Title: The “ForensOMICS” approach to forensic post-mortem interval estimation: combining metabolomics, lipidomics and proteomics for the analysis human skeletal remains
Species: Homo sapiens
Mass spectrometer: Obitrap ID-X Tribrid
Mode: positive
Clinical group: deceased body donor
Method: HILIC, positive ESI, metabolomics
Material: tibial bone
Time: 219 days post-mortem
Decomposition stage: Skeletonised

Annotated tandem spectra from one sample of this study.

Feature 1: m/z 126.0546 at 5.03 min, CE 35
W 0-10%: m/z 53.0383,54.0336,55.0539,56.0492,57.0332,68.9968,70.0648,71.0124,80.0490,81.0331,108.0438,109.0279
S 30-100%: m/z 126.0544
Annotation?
Composition C6H8NO2+; not identified further. Estimated probability 1.00.
Peaks: 53.0383: C4H5+; 54.0336: C3H4N+; 55.0539: C4H7+; 56.0492: C3H6N+; 57.0332: C3H5O+; 68.9968: C3HO2+; 70.0648: C4H8N+; 71.0124: C3H3O2+; 80.0490: C5H6N+; 81.0331: C5H5O+; 108.0438: C6H6NO+; 109.0279: C6H5O2+; 126.0544: C6H8NO2+ precursor

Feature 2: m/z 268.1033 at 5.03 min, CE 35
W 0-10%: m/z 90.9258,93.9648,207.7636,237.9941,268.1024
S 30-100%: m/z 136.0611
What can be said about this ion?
Composition C10H14N5O4+; not identified further. Estimated probability 0.94.
Chance of each structure for C10H13N5O4 [M+H]+: 2-(hydroxymethyl)-5-(2-imino-1H-purin-9-yl)oxolane-3,4-diol, N=c1nc2c(c[nH]1)ncn2C1OC(CO)C(O)C1O 22%; Adenosine, Nc1ncnc2c1ncn2C1OC(CO)C(O)C1O 7%; Nc1nncc2c1ncn2C1OC(CO)C(O)C1O 5%; other 66%
Peaks: 136.0611: C5H6N5+; 268.1024: C10H14N5O4+ precursor

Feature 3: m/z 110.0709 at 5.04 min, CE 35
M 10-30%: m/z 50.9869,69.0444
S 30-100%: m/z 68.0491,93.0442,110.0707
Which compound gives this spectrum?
C5H8N3+; most likely C5H7N3 as [M+H]+. No structure assigned. Estimated probability 0.91.
Chance of each structure for C5H7N3 [M+H]+: 2-amino-4-methylpyrimidine, Cc1ccnc(N)n1 28%; other 72%
Peaks: 68.0491: C4H6N+; 69.0444: C3H5N2+; 93.0442: C5H5N2+; 110.0707: C5H8N3+ precursor

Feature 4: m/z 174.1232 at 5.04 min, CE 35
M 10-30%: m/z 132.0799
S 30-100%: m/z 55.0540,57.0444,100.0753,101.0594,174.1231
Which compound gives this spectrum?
C7H16N3O2+; most likely C7H15N3O2 as [M+H]+. No structure assigned. Likely class: Carboxylic acids and derivatives. Estimated probability 0.96.
Chance of each structure for C7H15N3O2 [M+H]+: 5-[(N'-methylcarbamimidoyl)amino]pentanoic acid, CN=C(N)NCCCCC(=O)O 13%; other 87%
Peaks: 55.0540: C4H7+; 57.0444: C2H5N2+; 100.0753: C5H10NO+; 101.0594: C5H9O2+; 174.1231: C7H16N3O2+ precursor

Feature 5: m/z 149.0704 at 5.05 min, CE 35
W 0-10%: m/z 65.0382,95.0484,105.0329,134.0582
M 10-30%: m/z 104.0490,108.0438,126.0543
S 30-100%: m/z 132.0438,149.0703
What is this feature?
C8H9N2O+; most likely C8H8N2O as [M+H]+. No structure assigned. Estimated probability 0.95.
Peaks: 65.0382: C5H5+; 95.0484: C6H7O+; 104.0490: C7H6N+; 105.0329: C7H5O+; 108.0438: C6H6NO+; 132.0438: C8H6NO+; 149.0703: C8H9N2O+ precursor

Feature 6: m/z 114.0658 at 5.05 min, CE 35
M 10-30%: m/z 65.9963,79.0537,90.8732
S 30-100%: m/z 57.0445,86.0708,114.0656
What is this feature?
C4H8N3O+; most likely C4H7N3O as [M+H]+. No structure assigned. Estimated probability 0.95.
Chance of each structure for C4H7N3O [M+H]+: Creatinine, CN1CC(=O)NC1=N 34%; other 66%
Peaks: 57.0445: C2H5N2+; 86.0708: C3H8N3+; 114.0656: C4H8N3O+ precursor

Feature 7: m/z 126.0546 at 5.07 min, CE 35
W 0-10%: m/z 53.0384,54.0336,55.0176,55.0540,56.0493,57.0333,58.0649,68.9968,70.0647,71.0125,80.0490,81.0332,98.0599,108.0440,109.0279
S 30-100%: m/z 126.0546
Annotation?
Composition C6H8NO2+; not identified further. Estimated probability 1.00.
Peaks: 53.0384: C4H5+; 54.0336: C3H4N+; 55.0176: C3H3O+; 55.0540: C4H7+; 56.0493: C3H6N+; 57.0333: C3H5O+; 68.9968: C3HO2+; 70.0647: C4H8N+; 71.0125: C3H3O2+; 80.0490: C5H6N+; 81.0332: C5H5O+; 98.0599: C5H8NO+; 108.0440: C6H6NO+; 109.0279: C6H5O2+; 126.0546: C6H8NO2+ precursor

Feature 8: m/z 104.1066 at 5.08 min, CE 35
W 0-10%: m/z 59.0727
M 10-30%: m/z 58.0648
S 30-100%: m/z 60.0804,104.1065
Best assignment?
Composition C5H14NO+; not identified further. Likely class: Organonitrogen compounds. May be an in-source fragment. Estimated probability 1.00.
Peaks: 58.0648: C3H8N+; 60.0804: C3H10N+; 104.1065: C5H14NO+ precursor

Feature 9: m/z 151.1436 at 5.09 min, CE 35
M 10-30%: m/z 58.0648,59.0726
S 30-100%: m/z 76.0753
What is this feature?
Composition C6H19N2O2+; not identified further. Likely class: Organonitrogen compounds. Estimated probability 1.00.
Peaks: 58.0648: C3H8N+; 76.0753: C3H10NO+

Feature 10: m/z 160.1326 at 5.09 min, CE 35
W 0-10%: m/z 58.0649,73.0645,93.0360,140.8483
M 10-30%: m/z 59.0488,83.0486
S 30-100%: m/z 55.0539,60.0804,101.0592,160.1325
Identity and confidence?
Composition C8H18NO2+; not identified further. Estimated probability 1.00.
Peaks: 55.0539: C4H7+; 58.0649: C3H8N+; 59.0488: C3H7O+; 60.0804: C3H10N+; 83.0486: C5H7O+; 101.0592: C5H9O2+; 160.1325: C8H18NO2+ precursor

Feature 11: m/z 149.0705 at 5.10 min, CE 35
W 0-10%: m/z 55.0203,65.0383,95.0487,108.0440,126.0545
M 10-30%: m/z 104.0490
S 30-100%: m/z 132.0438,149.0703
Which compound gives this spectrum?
C8H9N2O+; most likely C8H8N2O as [M+H]+. No structure assigned. Estimated probability 0.95.
Peaks: 65.0383: C5H5+; 95.0487: C6H7O+; 104.0490: C7H6N+; 108.0440: C6H6NO+; 132.0438: C8H6NO+; 149.0703: C8H9N2O+ precursor

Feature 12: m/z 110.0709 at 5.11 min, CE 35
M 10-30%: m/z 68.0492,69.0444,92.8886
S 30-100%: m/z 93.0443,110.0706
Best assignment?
C5H8N3+; most likely C5H7N3 as [M+H]+. No structure assigned. Estimated probability 0.99.
Chance of each structure for C5H7N3 [M+H]+: 2-amino-4-methylpyrimidine, Cc1ccnc(N)n1 12%; CC1=NC(=N)N=C1C (in silico) 3%; other 85%
Peaks: 68.0492: C4H6N+; 69.0444: C3H5N2+; 93.0443: C5H5N2+; 110.0706: C5H8N3+ precursor
